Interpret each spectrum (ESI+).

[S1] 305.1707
61.0399 24
69.0335 3
81.0700 3
82.0650 3
83.0854 3
93.0699 3
95.0490 3
95.0855 3
97.1011 8 C7H13+
99.0441 4
101.0599 3
107.0856 8 C8H11+ (loss of C5H14N2O6)
109.1012 3
113.0597 63 C6H9O2+ (loss of C7H16N2O4)
114.0631 6
123.0803 3
124.1121 11 C8H14N+ (loss of C5H11NO6)
125.0961 15 C8H13O+ (loss of C5H12N2O5)
135.0806 7 C9H11O+ (loss of C4H14N2O5)
142.1228 3
152.1068 11 C9H14NO+ (loss of C4H11NO5)
153.0910 14 C9H13O2+ (loss of C4H12N2O4)
170.1175 100 C9H16NO2+ (loss of C4H9NO4)
171.1015 4
171.1205 5
182.1176 32 C10H16NO2+ (loss of C3H9NO4)
183.1207 5
189.1122 18 C9H17O4+ (loss of C4H8N2O2)
213.1236 13 C10H17N2O3+ (loss of C3H8O3)
227.1274 12 C12H19O4+ (loss of CH6N2O2)
245.1355 4
265.0756 3
270.1335 49 C13H20NO5+ (loss of H2O + NH3)
271.1359 4
287.1602 34 C13H23N2O5+ (loss of H2O)
288.1638 4
Interpretation: Likely formula C13H24N2O6 ([M+H]+, ion C13H25N2O6+). Retention time: 192 s.

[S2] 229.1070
67.0543 13 C5H7+ (loss of C6H10O5)
72.0807 14
81.0699 31 C6H9+ (loss of C5H8O5)
85.0648 16 C5H9O+ (loss of C6H8O4)
93.0698 13 C7H9+ (loss of C4H8O5)
95.0492 17 C6H7O+ (loss of C5H10O4)
95.0854 39 C7H11+ (loss of C4H6O5)
97.0648 18 C6H9O+ (loss of C5H8O4)
99.0441 31 C5H7O2+ (loss of C6H10O3)
107.0854 12 C8H11+ (loss of C3H6O5)
109.0648 34 C7H9O+ (loss of C4H8O4)
109.1011 21 C8H13+ (loss of C3H4O5)
112.1120 51
123.0804 38 C8H11O+ (loss of C3H6O4)
125.0597 21 C7H9O2+ (loss of C4H8O3)
127.0752 13 C7H11O2+ (loss of C4H6O3)
133.1011 12 C10H13+ (loss of CH4O5)
137.0596 33 C8H9O2+ (loss of C3H8O3)
137.0960 13 C9H13O+ (loss of C2H4O4)
140.1068 27
141.0910 13 C8H13O2+ (loss of C3H4O3)
147.0806 12 C10H11O+ (loss of CH6O4)
151.0754 22 C9H11O2+ (loss of C2H6O3)
151.1116 13 C10H15O+ (loss of CH2O4)
153.0909 24 C9H13O2+ (loss of C2H4O3)
165.0908 36 C10H13O2+ (loss of CH2O2 + H2O)
165.1274 12
169.0859 100 C9H13O3+ (loss of C2H4O2)
169.1222 11
183.1013 31 C10H15O3+ (loss of CH2O2)
183.1137 19
184.1695 17
193.0850 23 C11H13O3+ (loss of 2 H2O)
193.1222 35
211.1097 86
211.1326 14
Interpretation: Likely formula C11H16O5 ([M+H]+, ion C11H17O5+). Retention time: 156 s.

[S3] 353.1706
81.0700 3
85.0647 3
89.0596 8 C4H9O2+
93.0699 3
95.0492 3
95.0855 3
97.0648 3
99.0441 6 C5H7O2+
105.0700 3
107.0855 4 C8H11+
109.0648 4 C7H9O+
109.1012 3
121.0396 70 C6H5N2O+
121.1011 3
123.0804 4
125.0959 4
133.0863 3
133.1011 10 C10H13+
135.0802 3
137.0962 3
149.0960 3
151.0752 3
151.1116 4
153.0910 3
161.0961 4 C11H13O+ (loss of C6H12N2O5)
165.0904 3
188.1282 4
209.1177 3
223.1301 3
236.1397 4
291.1967 4
293.1722 9
317.1482 16
335.1591 100 C17H23N2O5+ (loss of H2O)
336.1617 11
353.1685 29 C17H25N2O6+ precursor
Interpretation: Formula only (level 4): C17H24N2O6, [M+H]+. Retention time: 205 s.

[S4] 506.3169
57.0338 4
59.0494 2 C3H7O+
86.0963 2
87.0440 13 C4H7O2+
89.0597 100 C4H9O2+
90.0628 3
99.0438 3
101.0597 15
107.0701 4
131.0702 3 C6H11O3+
133.0859 84 C6H13O3+
134.0893 3
145.0858 13
175.0966 2 C8H15O4+
177.1121 24 C8H17O4+
189.1122 6
195.1228 6
215.1280 3
221.1366 3
239.1485 6
251.1488 2 C11H23O6+
283.1767 3
445.2659 3
489.2908 36 C21H45O12+ (loss of NH3)
490.2939 6
Interpretation: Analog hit: dodecaethylene glycol | OCCOCCOCCOCCOCCOCCOCCOCCOCCOCCOCCOCCO | [M+NH4]+ | delta -58.0419 | -C3H6O. So [M+NH4]+ of C21H44O12. The link is tentative. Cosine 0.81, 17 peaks. Retention time: 175 s.

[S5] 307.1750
55.0545 7 C4H7+
67.0543 4
69.0336 4 C4H5O+
71.0492 13 C4H7O+
81.0698 4
83.0491 48 C5H7O+
83.0855 7 C6H11+
93.0698 4
95.0491 4
97.1012 22 C7H13+
99.0441 7 C5H7O2+
101.0597 14 C5H9O2+
107.0854 8 C8H11+
109.0648 5 C7H9O+ (loss of C7H18O6)
119.0703 5 C5H11O3+ (loss of C9H16O4)
123.0804 6 C8H11O+ (loss of C6H16O6)
125.0960 32 C8H13O+ (loss of C6H14O6)
127.0390 4
135.0802 5 C9H11O+ (loss of C5H16O6)
137.0807 6 C5H13O4+ (loss of C9H14O3)
153.0907 4
171.1016 4 C9H15O3+ (loss of C5H12O4)
181.0493 10
189.1120 29 C9H17O4+ (loss of C5H10O3)
233.0761 4
241.1433 6 C13H21O4+ (loss of CH6O3)
249.0904 10
249.1104 7
251.0866 7
269.0965 4
271.1538 100 C14H23O5+ (loss of 2 H2O)
272.1571 9
287.1068 25
289.1647 69 C14H25O6+ (loss of H2O)
290.1695 7
305.1174 5
Interpretation: Likely formula C14H26O7 ([M+H]+, ion C14H27O7+). Retention time: 201 s.
Chance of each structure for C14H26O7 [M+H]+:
- O=C(O)CCCCCCCC(=O)OCC(CO)(CO)CO (in silico), p=0.12
- not listed, p=0.88

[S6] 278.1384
70.0652 4 C4H8N+
81.0699 2 C6H9+ (loss of C9H11NO4)
83.0488 1 C5H7O+ (loss of C10H13NO3)
85.0396 2
86.0601 4 C4H8NO+ (loss of C11H12O3)
87.0441 6 C4H7O2+ (loss of C11H13NO2)
89.0596 4
95.0491 1 C6H7O+ (loss of C9H13NO3)
95.0851 1 C7H11+ (loss of C8H9NO4)
97.0644 1 C6H9O+ (loss of C9H11NO3)
99.0441 1 C5H7O2+ (loss of C10H13NO2)
101.0593 1 C5H9O2+ (loss of C10H11NO2)
111.0443 2 C6H7O2+ (loss of C9H13NO2)
113.0589 1 C6H9O2+ (loss of C9H11NO2)
115.0864 2
116.0707 3 C5H10NO2+ (loss of C10H10O2)
123.0444 2 C7H7O2+ (loss of C8H13NO2)
123.0799 1 C8H11O+ (loss of C7H9NO3)
129.0538 1 C6H9O3+ (loss of C9H11NO)
131.0699 1 C6H11O3+ (loss of C9H9NO)
133.0854 1
136.0757 5 C8H10NO+ (loss of C7H10O3)
149.0232 6 C8H5O3+ (loss of C7H15NO)
158.1165 1 C8H16NO2+ (loss of C7H4O2)
159.1005 1 C8H15O3+ (loss of C7H5NO)
163.0279 2
195.1216 2
207.0405 2
219.0732 2
233.0697 5
236.1494 7
251.0807 4
259.1140 9
260.1282 27 C15H18NO3+ (loss of H2O)
261.1300 2
278.1382 100 C15H20NO4+ precursor
Interpretation: Composition C15H20NO4+; not identified further. Retention time: 31 s.

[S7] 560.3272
69.0336 16 C4H5O+
73.0284 5 C3H5O2+
73.0649 3
81.0335 3
83.0491 7 C5H7O+
87.0440 38 C4H7O2+
89.0596 100 C4H9O2+
95.0491 5 C6H7O+
99.0441 30 C5H7O2+
107.0705 5 C4H11O3+
111.0440 21 C6H7O2+
125.0595 8 C7H9O2+
129.0545 6 C6H9O3+
131.0704 7 C6H11O3+
133.0859 61 C6H13O3+
137.0596 5 C8H9O2+
151.0963 4 C6H15O4+
155.0701 23 C8H11O3+
173.0807 8 C8H13O4+
175.0966 4 C8H15O4+
177.1121 15 C8H17O4+
181.0495 8 C9H9O4+
195.1229 5 C8H19O5+
199.0964 6 C10H15O4+
239.1480 4 C10H23O6+
243.1230 5 C12H19O5+
261.1330 5 C12H21O6+
287.1498 5 C14H23O6+
305.1593 7 C14H25O7+
349.1863 4
371.1169 4
455.2492 3
499.2734 3
515.1569 3
543.3013 48 C24H47O13+ (loss of NH3)
544.3041 6
Interpretation: Likely formula C24H46O13 ([M+NH4]+, ion C24H50NO13+). Retention time: 185 s.

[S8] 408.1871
70.0652 4
125.0963 2
143.1065 2
151.0386 4
167.0703 100 C9H11O3+
168.0735 5
181.0862 4
188.0709 5 C11H10NO2+
193.0860 6 C11H13O3+
211.0965 20 C11H15O4+ (loss of C6H15NO6)
229.1072 19 C11H17O5+ (loss of C6H13NO5)
263.0702 4
347.1679 25
348.1703 6
Interpretation: Likely formula C17H26O10 ([M+NH4]+, ion C17H30NO10+). Retention time: 43 s.
Chance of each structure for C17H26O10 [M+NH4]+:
- COc1cc(CC(O)CO)cc(OC)c1OC1OC(CO)C(O)C(O)C1O, p=0.52
- Todatriol glucoside, COc1cc(CC(O)COC2OC(CO)C(O)C(O)C2O)cc(O)c1OC, p=0.10
- COc1cc(CC(O)COC2OC(CO)C(O)C(O)C2O)cc(OC)c1O, p=0.06
- not listed, p=0.32

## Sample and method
Source given for the study: built environment
Instrument: Q Exactive
Method: C18 positive ESI Q Exactive Plus
Setting: teaching building
Material: metal surface swab
Extract: 50% ethanol
Surface location: stair_handrail
Data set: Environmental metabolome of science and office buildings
Keywords: built environment
